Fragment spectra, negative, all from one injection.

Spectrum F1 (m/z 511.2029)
59.0138[237](C2H3O2-) 71.0137[261](C3H3O2-) 73.0294[135](C3H5O2-) 85.0295[96](C4H5O2-) 89.0242[247](C3H5O3-) 96.9598[87] 101.0244[266](C4H5O3-) 113.0243[208](C5H5O3-) 119.0350[99](C4H7O4-) 131.0349[167](C5H7O4-) 161.0457[179](C6H9O5-) 169.0869[81](C9H13O3-) 221.0672[127](C8H13O7-) 271.0613[110](C15H11O5-) 286.0841[173] 301.1078[178] 349.1302[81](C18H21O7- loss of C3H14O7) 511.2045[1000](C21H35O14- precursor)
Which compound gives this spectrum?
Ion C21H35O14-, likely [M-H]- of C21H36O14; structure open. (p = 0.95). Collision energy 27.5.

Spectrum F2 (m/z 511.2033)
59.0138[577](C2H3O2-) 71.0138[425](C3H3O2-) 73.0293[159](C3H5O2-) 83.0138[114](C4H3O2-) 85.0293[134](C4H5O2-) 89.0242[287](C3H5O3-) 101.0243[405](C4H5O3-) 113.0244[293](C5H5O3-) 119.0347[159](C4H7O4-) 127.0766[127](C7H11O2-) 145.0874[248](C7H13O3-) 161.0455[151](C6H9O5-) 289.1293[144](C13H21O7-) 307.1402[486](C13H23O8-) 391.1611[70](C17H27O10- loss of C4H8O4) 409.1718[582](C17H29O11- loss of C4H6O3) 469.1920[60](C19H33O13- loss of C2H2O) 511.2032[1000](C21H35O14- precursor)
Identity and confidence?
Ion formula C21H35O14-; adduct and structure open. (p = 0.99). Collision energy 27.5.

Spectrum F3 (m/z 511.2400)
59.0138[891](C2H3O2-) 61.9883[169] 71.0137[651](C3H3O2-) 73.0294[268](C3H5O2-) 83.0138[160](C4H3O2-) 85.0294[355](C4H5O2-) 89.0243[175](C3H5O3-) 99.0086[97](C4H3O3-) 101.0244[612](C4H5O3-) 113.0243[413](C5H5O3-) 161.0454[167](C6H9O5-) 180.0430[102](C9H8O4-•) 195.0654[168] 197.0456[140](C9H9O5-) 307.1760[135](C14H27O7-) 349.1881[199](C16H29O8- loss of C6H10O5) 469.2295[397](C20H37O12- loss of C2H2O) 511.2396[1000](C22H39O13- precursor)
Identity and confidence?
Ion formula C22H39O13-; adduct and structure open. (p = 1.00). Collision energy 27.5.

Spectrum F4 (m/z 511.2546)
59.0138[234](C2H3O2-) 71.0137[122](C3H3O2-) 89.0243[184](C3H5O3-) 101.0243[131](C4H5O3-) 113.0241[59](C5H5O3-) 119.0347[55](C4H7O4-) 201.1277[19] 267.1750[27](C19H23O-) 269.1911[82](C19H25O-) 285.1853[89] 287.2017[434](C19H27O2-) 331.1909[123](C20H27O4- loss of C6H12O6) 511.2551[1000](C26H39O10- precursor)
What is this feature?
Ion C26H39O10-, likely [M-H]- of C26H40O10; structure open. (p = 0.98). Collision energy 27.5.

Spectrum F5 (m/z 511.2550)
59.0138[853](C2H3O2-) 71.0137[208](C3H3O2-) 73.0294[112](C3H5O2-) 83.0137[48](C4H3O2-) 85.0294[74](C4H5O2-) 89.0244[158](C3H5O3-) 101.0241[192](C4H5O3-) 113.0244[116](C5H5O3-) 119.0347[46](C4H7O4-) 511.2547[1000](C26H39O10- precursor)
What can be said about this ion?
Level 4: C26H40O10 | [M-H]-. Collision energy 27.5.

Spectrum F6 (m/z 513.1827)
59.0137[84](C2H3O2-) 71.0135[75](C3H3O2-) 89.0244[73](C3H5O3-) 96.9599[58] 101.0243[63](C4H5O3-) 127.0764[341](C7H11O2-) 143.0712[159](C7H11O3-) 171.0664[60](C8H11O4-) 189.0768[919](C8H13O5-) 231.0872[188](C10H15O6-) 291.1092[53](C12H19O8-) 513.1825[1000](C20H33O15- precursor)
Best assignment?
Ion formula C20H33O15-; adduct and structure open. (p = 0.99). Collision energy 27.5.

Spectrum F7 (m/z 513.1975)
59.0138[1000](C2H3O2-) 71.0138[234](C3H3O2-) 73.0294[48](C3H5O2-) 85.0294[129](C4H5O2-) 89.0243[147](C3H5O3-) 101.0242[280](C4H5O3-) 113.0243[136](C5H5O3-) 119.0350[47](C4H7O4-) 152.0106[42] 167.0353[166](C8H7O4-) 365.1969[50](C20H29O6- loss of C4H4O6) 469.2064[609]
Identity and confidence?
Ion C24H33O12-, likely [M-H]- of C24H34O12; structure open. (p = 0.97). Collision energy 27.5.

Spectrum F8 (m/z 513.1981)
59.0138[1000](C2H3O2-) 71.0136[245](C3H3O2-) 73.0293[815](C3H5O2-) 83.0137[140](C4H3O2-) 89.0244[108](C3H5O3-) 96.9599[41] 101.0241[512](C4H5O3-) 113.0243[151](C5H5O3-) 152.0114[109](C7H4O4-•) 161.0457[52](C6H9O5-) 167.0347[170](C8H7O4-) 185.1335[269](C14H17-) 203.1449[43](C14H19O-) 469.2078[873](C23H33O10- loss of CO2)
What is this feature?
Ion C24H33O12-, likely [M-H]- of C24H34O12; structure open. (p = 0.97). Collision energy 27.5.

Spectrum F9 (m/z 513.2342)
59.0138[1000](C2H3O2-) 101.0243[123](C4H5O3-)
Best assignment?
Ion formula probably C25H37O11-. (p = 0.68). Collision energy 27.5.

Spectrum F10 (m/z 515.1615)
59.0137[94](C2H3O2-) 71.0136[75](C3H3O2-) 73.0293[194](C3H5O2-) 83.0501[67](C5H7O-) 89.0242[118](C3H5O3-) 93.0344[505](C6H5O-) 99.0086[90](C4H3O3-) 99.0452[67](C5H7O2-) 101.0242[51](C4H5O3-) 111.0450[370](C6H7O2-) 137.0242[175](C7H5O3-) 143.0350[51](C6H7O4-) 155.0349[159](C7H7O4-) 173.0453[1000](C7H9O5-) 341.1086[296](C12H21O11- loss of C7H10O5) 515.1627[162](C19H31O16- precursor)
Which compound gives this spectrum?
Ion formula C19H31O16-; adduct and structure open. (p = 0.96). Collision energy 27.5.

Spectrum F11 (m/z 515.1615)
59.0136[45](C2H3O2-) 71.0136[45](C3H3O2-) 73.0294[226](C3H5O2-) 83.0500[66](C5H7O-) 89.0244[45](C3H5O3-) 93.0344[550](C6H5O-) 99.0087[89](C4H3O3-) 99.0449[76](C5H7O2-) 101.0244[48](C4H5O3-) 111.0450[349](C6H7O2-) 137.0244[220](C7H5O3-) 143.0345[63](C6H7O4-) 155.0349[173](C7H7O4-) 173.0454[1000](C7H9O5-) 341.1089[122](C12H21O11- loss of C7H10O5) 515.1611[153](C19H31O16- precursor)
Best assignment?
Ion C19H31O16-, likely [M-H]- of C19H32O16; structure open. (p = 0.93). Collision energy 27.5.

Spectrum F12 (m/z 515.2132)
59.0138[1000](C2H3O2-) 71.0137[171](C3H3O2-) 73.0294[131](C3H5O2-) 85.0294[62](C4H5O2-) 89.0244[177](C3H5O3-) 101.0243[187](C4H5O3-) 113.0244[127](C5H5O3-) 119.0344[56](C4H7O4-) 123.0814[90](C8H11O-) 125.0971[71](C8H13O-) 151.0766[104](C9H11O2-) 161.0453[42](C6H9O5-) 169.0868[67](C9H13O3-) 179.0558[49](C6H11O6-) 213.0767[373](C10H13O5-) 411.2025[58](C21H31O8- loss of C3H4O4) 429.2111[70] 471.2238[321](C23H35O10- loss of CO2)
What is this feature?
Ion C24H35O12-, likely [M-H]- of C24H36O12; structure open. (p = 0.84). Collision energy 27.5.

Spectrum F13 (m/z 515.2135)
59.0137[1000](C2H3O2-) 71.0136[221](C3H3O2-) 73.0294[473](C3H5O2-) 83.0137[43](C4H3O2-) 87.0087[288](C3H3O3-) 89.0242[126](C3H5O3-) 96.9600[270] 97.0656[409](C6H9O-) 101.0244[322](C4H5O3-) 113.0245[224](C5H5O3-) 151.0765[50](C9H11O2-) 161.0451[170](C6H9O5-) 169.0863[118] 201.1284[43](C14H17O-) 221.0671[45](C8H13O7-) 267.1599[662](C15H23O4-) 309.1713[44](C17H25O5-) 471.2225[133]
Identity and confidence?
Ion C24H35O12-, likely [M-H]- of C24H36O12; structure open. (p = 0.93). Collision energy 27.5.

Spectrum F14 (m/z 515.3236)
59.0138[568](C2H3O2-) 71.0137[131](C3H3O2-) 128.0353[502](C5H6NO3-) 133.0532[495](C8H7NO-•) 134.0610[516](C8H8NO-) 160.0399[52](C9H6NO2-) 171.9458[116] 172.9537[148] 223.1447[313](C12H19N2O2-) 230.9587[103] 247.1452[1000](C14H19N2O2-) 342.1460[182](C18H20N3O4- loss of C10H23NO) 358.2132[567](C20H28N3O3- loss of C8H15NO2) 429.1216[662] 454.2715[616](C26H36N3O4- loss of C2H7NO) 455.2787[69] 485.3139[489](C27H41N4O4- loss of CH2O) 493.2336[66]
What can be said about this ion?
Ion C28H43N4O5-, likely [M-H]- of C28H44N4O5; structure open. Likely class: Carboxylic acids and derivatives. (p = 0.94). Collision energy 27.5.

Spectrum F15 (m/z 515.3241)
59.0138[424](C2H3O2-) 61.9883[55] 71.0138[54](C3H3O2-) 73.0295[42](C3H5O2-) 101.0243[57](C4H5O3-) 133.0533[676](C8H7NO-•) 134.0612[746](C8H8NO-) 160.0402[147](C9H6NO2-) 223.1457[588](C12H19N2O2-) 245.1276[63] 247.1452[905](C14H19N2O2-) 273.1227[46] 311.2228[43](C18H31O4-) 342.1453[148] 358.2140[936](C20H28N3O3- loss of C8H15NO2) 454.2711[1000](C26H36N3O4- loss of C2H7NO) 455.2784[272](C26H37N3O4-•) 473.2757[118]
Identity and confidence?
Ion C28H43N4O5-, likely [M-H]- of C28H44N4O5; structure open. Likely class: Carboxylic acids and derivatives. (p = 0.95). Collision energy 27.5.

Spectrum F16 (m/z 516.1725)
88.0403[511](C3H6NO2-) 100.0768[394](C5H10NO-) 101.0608[258](C5H9O2-) 114.0190[47](C4H4NO3-) 115.0033[141](C4H3O4-) 172.0976[263](C8H14NO3-) 198.0771[47](C9H12NO4-) 216.0877[1000](C9H14NO5-)
What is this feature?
Ion formula probably C22H30NO13-. (p = 0.85). Collision energy 27.5.

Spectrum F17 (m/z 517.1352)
59.0138[646](C2H3O2-) 71.0136[45](C3H3O2-) 73.0293[43](C3H5O2-) 101.0246[57](C4H5O3-) 119.0500[44](C8H7O-) 227.0717[58](C14H11O3-) 269.0819[1000](C16H13O4-) 457.2449[53] 473.2393[231]
What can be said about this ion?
Ion formula probably C25H25O12-. (p = 0.89). Collision energy 27.5.
Chance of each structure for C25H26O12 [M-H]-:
  0.18 6'-Malonyl-3-Glu Medicarpin (NMR), COc1ccc2c(c1)OC1c3ccc(OC4OC(COC(=O)CC(=O)O)C(O)C(O)C4O)cc3OCC21
  0.82 none of these

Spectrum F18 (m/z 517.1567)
134.0372[715](C8H6O2-•) 149.0602[50](C9H9O2-) 193.0505[1000](C10H9O4-) 355.1035[510](C16H19O9- loss of C6H10O5)
What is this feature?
Ion C22H29O14-, likely [M-H]- of C22H30O14; structure open. (p = 0.97). Collision energy 27.5.

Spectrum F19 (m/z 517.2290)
59.0138[1000](C2H3O2-) 71.0137[152](C3H3O2-) 73.0294[100](C3H5O2-) 85.0295[58](C4H5O2-) 89.0243[84](C3H5O3-) 101.0242[142](C4H5O3-) 113.0242[59](C5H5O3-) 268.0375[62] 431.2289[56](C21H35O9- loss of C3H2O3) 473.2385[999](C23H37O10- loss of CO2)
Identity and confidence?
Ion formula C24H37O12-; adduct and structure open. (p = 0.99). Collision energy 27.5.

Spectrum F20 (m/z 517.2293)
59.0138[1000](C2H3O2-) 71.0136[83](C3H3O2-) 89.0244[72](C3H5O3-) 101.0243[116](C4H5O3-) 473.2394[843](C23H37O10- loss of CO2)
Annotation?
Ion formula C24H37O12-; adduct and structure open. (p = 0.99). Collision energy 27.5.

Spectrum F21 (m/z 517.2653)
59.0138[1000](C2H3O2-) 101.0243[40](C4H5O3-) 457.2464[67](C23H37O9- loss of C2H4O2)
Best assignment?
Ion formula C25H41O11-; adduct and structure open. (p = 0.96). Collision energy 27.5.

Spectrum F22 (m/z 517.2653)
59.0138[1000](C2H3O2-) 457.2430[74] 517.2700[43](C25H41O11- precursor)
Which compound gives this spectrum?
Ion formula C25H41O11-; adduct and structure open. (p = 0.96). Collision energy 27.5.

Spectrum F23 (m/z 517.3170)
59.0138[45](C2H3O2-) 68.0837[47] 185.1285[52] 187.8652[46] 437.3086[59] 455.3175[83](C29H43O4- loss of CH2O3) 473.3272[934](C29H45O5- loss of CO2) 517.3190[1000](C30H45O7- precursor)
Annotation?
Ion C30H45O7-, likely [M-H]- of C30H46O7; structure open. (p = 0.96). Collision energy 27.5.
Chance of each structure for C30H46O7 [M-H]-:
  0.13 jaligonic acid, CC1(C(=O)O)CCC2(C(=O)O)CCC3(C)C(=CCC4C5(C)CC(O)C(O)C(C)(CO)C5CCC43C)C2C1
  0.11 CC1C(C(=O)O)CCC2(C(=O)O)CCC3(C)C(=CCC4C5(C)CC(O)C(O)C(C)(CO)C5CCC43C)C12
  0.76 none of these

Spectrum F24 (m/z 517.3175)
66.0471[69] 150.1425[70] 439.2829[130] 455.3161[420](C29H43O4- loss of CH2O3) 473.3247[86] 517.3185[1000](C30H45O7- precursor)
What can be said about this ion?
Ion C30H45O7-, likely [M-H]- of C30H46O7; structure open. (p = 0.91). Collision energy 27.5.
Chance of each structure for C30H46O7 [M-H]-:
  0.16 CC(CC(O)CC(C)C1CC(O)C2(C)C3=C(C(=O)CC12C)C1(C)CCC(=O)C(C)(C)C1CC3O)C(=O)O
  0.07 C=C(C)C(CC=C(C)C)CC1=C(O)C2(O)CC(C(=O)C(C)(C)O)C(C)(C)C(C2=O)C1(O)C(=O)CC(C)C
  0.05 CC1(C)CCC2(C(=O)O)CCC3(C)C(=CCC4C5(C)CC(O)C(O)(O)C(C)(C(=O)O)C5CCC43C)C2C1
  0.72 none of these

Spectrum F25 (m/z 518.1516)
59.0138[65](C2H3O2-) 106.0661[1000](C7H8N-) 150.0558[784](C8H8NO2-) 152.0351[623](C7H6NO3-) 518.1512[612](C21H28NO14- precursor)
Which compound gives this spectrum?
Ion formula C21H28NO14-; adduct and structure open. (p = 1.00). Collision energy 27.5.

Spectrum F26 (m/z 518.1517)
59.0137[40](C2H3O2-) 106.0661[1000](C7H8N-) 150.0559[769](C8H8NO2-) 152.0351[79](C7H6NO3-) 518.1512[502](C21H28NO14- precursor)
Annotation?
Ion formula C21H28NO14-; adduct and structure open. (p = 1.00). Collision energy 27.5.

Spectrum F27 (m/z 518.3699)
59.0138[1000](C2H3O2-) 83.0138[167](C4H3O2-) 175.0612[258](C7H11O5-) 241.2172[972](C15H29O2-) 399.2757[66](C22H39O6- loss of C5H13NO2) 417.2859[399](C22H41O7- loss of C5H11NO) 459.2965[445](C24H43O8- loss of C3H9N)
Best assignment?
Formula C25H49NO6 ([M+CH3COO]-), rings plus double bonds: 2. No structure assigned. Collision energy 27.5.

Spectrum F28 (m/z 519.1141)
59.0138[145](C2H3O2-) 89.0242[45](C3H5O3-) 109.0294[195](C6H5O2-) 135.0453[42](C8H7O2-) 147.0451[403](C9H7O2-) 159.0450[219](C10H7O2-) 185.0239[74] 229.0139[481] 249.0556[56](C16H9O3-) 267.0661[260](C16H11O4-) 269.0825[109](C16H13O4-) 277.0507[156](C17H9O4-) 293.0454[69](C17H9O5-) 294.0538[52] 295.0609[329](C17H11O5-) 339.0510[1000](C18H11O7- loss of C6H12O6) 519.1137[79](C24H23O13- precursor)
Annotation?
Ion C24H23O13-, likely [M-H]- of C24H24O13; structure open. (p = 0.98). Collision energy 27.5.

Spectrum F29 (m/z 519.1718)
59.0138[1000](C2H3O2-) 71.0137[205](C3H3O2-) 73.0294[91](C3H5O2-) 85.0294[230](C4H5O2-) 87.0085[127](C3H3O3-) 89.0242[231](C3H5O3-) 101.0243[149](C4H5O3-) 113.0245[138](C5H5O3-) 119.0345[43](C4H7O4-) 121.1023[93](C9H13-) 345.1550[426](C16H25O8- loss of C6H6O6) 415.2354[90] 459.2611[203] 475.1822[54](C21H31O12- loss of CO2) 475.2535[65]
What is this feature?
Ion formula C22H31O14-; adduct and structure open. (p = 0.99). Collision energy 27.5.

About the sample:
Study organism: Selaginella moellendorffii
MS platform: Q Exactive
Dataset: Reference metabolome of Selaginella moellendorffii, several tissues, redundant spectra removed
